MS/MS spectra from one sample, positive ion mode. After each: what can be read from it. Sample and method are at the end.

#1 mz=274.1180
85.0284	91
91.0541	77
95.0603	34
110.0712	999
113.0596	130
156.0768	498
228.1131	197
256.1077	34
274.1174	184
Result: Losses: CH2O2 (formic acid (or H2O + CO)) to 228.1131. Characteristic ions: 110.0712 histidine immonium. Level 2: C14H15N3O3 | [M+H]+ | O=C(Cc1ccccc1)NC(Cc1cnc[nH]1)C(=O)O. Elutes at 0.7 min.

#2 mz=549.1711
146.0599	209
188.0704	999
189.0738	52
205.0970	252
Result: Unassigned. Elutes at 0.8 min.

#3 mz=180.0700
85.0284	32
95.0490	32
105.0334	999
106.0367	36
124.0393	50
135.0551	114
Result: No annotation. Elutes at 1.1 min.

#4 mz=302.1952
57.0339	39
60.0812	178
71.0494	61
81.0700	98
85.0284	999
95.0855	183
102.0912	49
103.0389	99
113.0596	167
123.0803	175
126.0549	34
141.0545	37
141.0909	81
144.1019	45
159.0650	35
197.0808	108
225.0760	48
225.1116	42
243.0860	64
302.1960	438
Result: Main product ions: 123.0803 C8H11O+, 113.0596 C6H9O2+, 103.0389 C4H7O3+, 95.0855 C7H11+, 85.0284 C4H5O2+, 60.0812 C3H10N+. CAR 8:1;O, C15H27NO5, [M+H]+; acylcarnitine by its class-specific fragments. Elutes at 0.7 min.

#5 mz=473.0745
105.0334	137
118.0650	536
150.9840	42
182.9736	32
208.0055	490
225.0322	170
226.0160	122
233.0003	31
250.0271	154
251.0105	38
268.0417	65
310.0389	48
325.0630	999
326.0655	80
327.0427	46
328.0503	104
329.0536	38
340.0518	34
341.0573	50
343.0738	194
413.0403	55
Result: Unassigned. Elutes at 1.3 min.

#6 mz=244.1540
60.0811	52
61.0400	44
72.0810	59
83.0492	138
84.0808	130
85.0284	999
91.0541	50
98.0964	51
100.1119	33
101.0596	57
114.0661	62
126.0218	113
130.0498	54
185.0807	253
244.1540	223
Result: Peaks explained: 185.0807 C9H13O4+, 85.0284 C4H5O2+, 84.0808 C5H10N+, 83.0492 C5H7O+. acylcarnitine; CAR 5:1; C12H21NO4; [M+H]+. Elutes at 1.0 min.

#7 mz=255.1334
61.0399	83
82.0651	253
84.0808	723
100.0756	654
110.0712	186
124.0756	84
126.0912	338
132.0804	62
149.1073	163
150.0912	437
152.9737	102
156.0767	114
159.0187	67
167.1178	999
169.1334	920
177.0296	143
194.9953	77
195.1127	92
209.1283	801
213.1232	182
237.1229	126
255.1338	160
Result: Main product ions: 209.1283 C11H17N2O2+, 169.1334 C9H17N2O+, 167.1178 C9H15N2O+, 84.0808 C5H10N+. Likely formula C12H18N2O4 ([M+H]+, ion C12H19N2O4+). Confidence 0.80. Elutes at 1.1 min.
Structure candidates for C12H18N2O4 [M+H]+, most likely first: 10% CC#CC(=O)NCCCCC(NC(C)=O)C(=O)O (in silico); 7% 2-acetamido-6-(5-oxo-2H-pyrrol-1-yl)hexanoic acid, CC(=O)NC(CCCCN1CC=CC1=O)C(=O)O; 83% not listed

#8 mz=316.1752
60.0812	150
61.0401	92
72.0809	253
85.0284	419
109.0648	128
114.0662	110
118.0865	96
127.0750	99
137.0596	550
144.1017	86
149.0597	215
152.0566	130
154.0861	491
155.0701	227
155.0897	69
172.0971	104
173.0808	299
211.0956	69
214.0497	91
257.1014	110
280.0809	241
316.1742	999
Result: Main product ions: 154.0861 C8H12NO2+, 137.0596 C8H9O2+, 85.0284 C4H5O2+. Level 3: CAR 8:2;O2 | C15H25NO6 | [M+H]+. Only the carbons, unsaturation and extra oxygens of the chain are known. Elutes at 0.7 min.

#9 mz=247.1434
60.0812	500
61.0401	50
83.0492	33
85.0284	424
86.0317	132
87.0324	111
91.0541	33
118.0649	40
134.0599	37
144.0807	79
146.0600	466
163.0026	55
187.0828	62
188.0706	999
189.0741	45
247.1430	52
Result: Peaks explained: 188.0706 C11H10NO2+, 146.0600 C9H8NO+, 144.0807 C10H10N+, 118.0649 C8H8N+, 60.0812 C3H10N+. Formula C14H18N2O2, ion [M+H]+. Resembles Hypaphorine (C[N+](C)(C)C(Cc1c[nH]c2ccccc12)C(=O)[O-]) but not peak for peak; possibly an isomer. Elutes at 1.2 min.

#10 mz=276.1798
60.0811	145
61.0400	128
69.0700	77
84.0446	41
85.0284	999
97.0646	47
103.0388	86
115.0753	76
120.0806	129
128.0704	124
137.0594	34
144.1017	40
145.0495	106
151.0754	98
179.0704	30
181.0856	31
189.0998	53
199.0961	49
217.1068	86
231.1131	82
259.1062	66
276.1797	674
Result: Fragments: 120.0806 C8H10N+, 85.0284 C4H5O2+, 60.0811 C3H10N+. [M+H]+ of CAR 6:0;O, C13H25NO5 (rule-based lipid annotation). Elutes at 1.1 min.

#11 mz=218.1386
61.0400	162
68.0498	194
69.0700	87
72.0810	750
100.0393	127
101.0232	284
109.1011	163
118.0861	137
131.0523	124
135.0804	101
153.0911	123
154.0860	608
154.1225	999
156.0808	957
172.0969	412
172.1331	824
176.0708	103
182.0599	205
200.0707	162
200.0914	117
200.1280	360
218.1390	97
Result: Main product ions: 200.1280 C10H18NO3+, 172.1331 C9H18NO2+, 172.0969 C8H14NO3+, 154.1225 C9H16NO+, 154.0860 C8H12NO2+, 72.0810 C4H10N+. Ion formula C10H20NO4+; adduct and structure open. Confidence 1.00. Elutes at 1.1 min.

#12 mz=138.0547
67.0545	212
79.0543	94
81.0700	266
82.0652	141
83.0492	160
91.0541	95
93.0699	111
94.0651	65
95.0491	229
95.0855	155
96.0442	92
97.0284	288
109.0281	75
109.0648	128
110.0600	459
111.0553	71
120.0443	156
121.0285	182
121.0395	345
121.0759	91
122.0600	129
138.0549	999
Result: Peaks explained: 110.0600 C6H8NO+, 97.0284 C5H5O2+, 95.0491 C6H7O+. Ion formula C7H8NO2+; adduct and structure open. Confidence 0.98. Elutes at 1.2 min.

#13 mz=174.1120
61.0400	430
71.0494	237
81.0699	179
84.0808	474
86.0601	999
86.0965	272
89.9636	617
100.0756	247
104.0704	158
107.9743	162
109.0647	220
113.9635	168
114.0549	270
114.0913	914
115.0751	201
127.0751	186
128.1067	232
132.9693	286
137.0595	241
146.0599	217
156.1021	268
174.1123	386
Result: Fragments: 114.0913 C6H12NO+, 86.0965 C5H12N+, 86.0601 C4H8NO+, 84.0808 C5H10N+. Likely formula C8H15NO3 ([M+H]+, ion C8H16NO3+). Confidence 0.96. Elutes at 1.0 min.

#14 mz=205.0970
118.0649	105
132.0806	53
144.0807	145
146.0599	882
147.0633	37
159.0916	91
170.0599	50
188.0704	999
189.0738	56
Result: Fragment formulas: 188.0704 C11H10NO2+, 146.0599 C9H8NO+, 144.0807 C10H10N+, 118.0649 C8H8N+. Neutral formula C11H12N2O2 ([M+H]+); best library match Tryptophan, SMILES NC(Cc1c[nH]c2ccccc12)C(=O)O. Ambiguous: O=C(O)CNCc1c[nH]c2ccccc12 fits too. Elutes at 0.8 min.

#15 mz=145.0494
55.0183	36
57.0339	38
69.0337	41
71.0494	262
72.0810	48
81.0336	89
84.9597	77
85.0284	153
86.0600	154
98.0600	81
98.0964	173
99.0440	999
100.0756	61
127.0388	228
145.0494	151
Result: Assigned ions: 127.0388 C6H7O3+, 99.0440 C5H7O2+, 71.0494 C4H7O+. Ion formula C6H9O4+; adduct and structure open. Confidence 1.00. Elutes at 1.3 min.

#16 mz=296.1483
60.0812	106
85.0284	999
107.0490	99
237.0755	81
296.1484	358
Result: Fragment formulas: 107.0490 C7H7O+, 85.0284 C4H5O2+, 60.0812 C3H10N+. Ion formula C15H22NO5+; adduct and structure open. Confidence 1.00. Elutes at 0.9 min.
Structure candidates for C15H21NO5 [M+H]+, most likely first: 28% 4-hydroxyphenylacetoylcarnitine, C[N+](C)(C)CC(CC(=O)[O-])OC(=O)Cc1ccc(O)cc1; 3% C[N+](C)(C)CC(CC(=O)[O-])OC(=O)Cc1cccc(O)c1 (in silico); 69% not listed

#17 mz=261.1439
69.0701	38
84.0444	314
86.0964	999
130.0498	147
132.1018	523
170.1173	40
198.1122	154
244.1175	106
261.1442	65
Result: Fragments: 198.1122 C10H16NO3+, 132.1018 C6H14NO2+, 86.0964 C5H12N+, 84.0444 C4H6NO+. gamma-Glutamylleucine, C11H20N2O5, [M+H]+, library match (level 2). SMILES CC(C)CC(NC(=O)CCC(N)C(=O)O)C(=O)O Regioisomers cannot be ruled out by MS2. Elutes at 0.8 min.

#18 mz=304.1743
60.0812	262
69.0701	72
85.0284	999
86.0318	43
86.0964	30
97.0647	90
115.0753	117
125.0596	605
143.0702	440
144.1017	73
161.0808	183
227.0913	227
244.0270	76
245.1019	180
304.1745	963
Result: Fragments are those of a acylcarnitine. Mass fits CAR 7:1;O2, C14H25NO6, as [M+H]+. Elutes at 0.9 min.

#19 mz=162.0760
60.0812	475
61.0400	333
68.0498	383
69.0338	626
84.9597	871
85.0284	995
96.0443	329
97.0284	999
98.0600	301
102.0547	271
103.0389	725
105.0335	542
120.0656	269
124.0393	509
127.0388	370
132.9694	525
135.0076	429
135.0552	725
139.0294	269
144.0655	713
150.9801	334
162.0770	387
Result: Fragment formulas: 144.0655 C6H10NO3+, 103.0389 C4H7O3+, 97.0284 C5H5O2+, 85.0284 C4H5O2+. Ion formula C6H12NO4+; adduct and structure open. Confidence 0.99. Elutes at 1.0 min.

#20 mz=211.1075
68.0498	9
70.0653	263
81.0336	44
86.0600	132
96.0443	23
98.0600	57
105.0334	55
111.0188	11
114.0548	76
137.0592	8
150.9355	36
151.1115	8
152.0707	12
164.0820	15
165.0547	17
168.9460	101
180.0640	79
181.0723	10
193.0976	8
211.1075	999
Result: Main product ions: 114.0548 C5H8NO2+, 105.0334 C7H5O+, 98.0600 C5H8NO+, 86.0600 C4H8NO+, 81.0336 C5H5O+, 70.0653 C4H8N+. Likely formula C10H14N2O3 ([M+H]+, ion C10H15N2O3+). Confidence 0.98. Elutes at 1.1 min.
Structure candidates for C10H14N2O3 [M+H]+, most likely first: 26% Cyclic-Pro-hyp, O=C1C2CC(O)CN2C(=O)C2CCCN12; 74% not listed

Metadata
Organism: Homo sapiens
Acquired on: Q Exactive
Preparation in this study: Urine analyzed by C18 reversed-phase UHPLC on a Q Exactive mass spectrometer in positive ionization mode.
Run details: clinical group: type 1 diabetes; material: urine; method: C18 RP-UHPLC positive mode, Q Exactive
Project: SEED Grants - - Urine
MassIVE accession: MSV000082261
